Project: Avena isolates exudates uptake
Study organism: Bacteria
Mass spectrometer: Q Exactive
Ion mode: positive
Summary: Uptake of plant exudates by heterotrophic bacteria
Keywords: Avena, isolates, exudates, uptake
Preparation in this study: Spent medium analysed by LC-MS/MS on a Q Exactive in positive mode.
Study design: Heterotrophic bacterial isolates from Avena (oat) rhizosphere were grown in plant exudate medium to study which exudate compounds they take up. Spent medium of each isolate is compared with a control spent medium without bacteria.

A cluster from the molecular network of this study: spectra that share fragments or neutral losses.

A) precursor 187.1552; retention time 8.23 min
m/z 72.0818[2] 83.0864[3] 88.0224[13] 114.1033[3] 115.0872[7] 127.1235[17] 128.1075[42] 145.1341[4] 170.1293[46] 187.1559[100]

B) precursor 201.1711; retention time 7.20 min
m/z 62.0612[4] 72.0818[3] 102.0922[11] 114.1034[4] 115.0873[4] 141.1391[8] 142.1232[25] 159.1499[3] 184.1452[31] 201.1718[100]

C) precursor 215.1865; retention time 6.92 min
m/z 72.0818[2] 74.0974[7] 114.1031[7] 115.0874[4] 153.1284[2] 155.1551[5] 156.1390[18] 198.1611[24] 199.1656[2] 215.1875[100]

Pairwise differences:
C = A +C2H4 (28.0312)
B = A +CH2 (14.0159)

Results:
A: C3:0 Agmatine, C8H18N4O, [M+H]+, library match (level 2). SMILES C(CCN=C(N)N)CNC(=O)CC. Belongs to Carboxylic acids and derivatives.
C: C10H22N4O, [M+H]+: C(=O)(CCCC)NCCCCN=C(N)N or an isomer (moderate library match).
B: C9H20N4O, [M+H]+, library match (level 2). SMILES CCCC(=O)NCCCCN=C(N)N
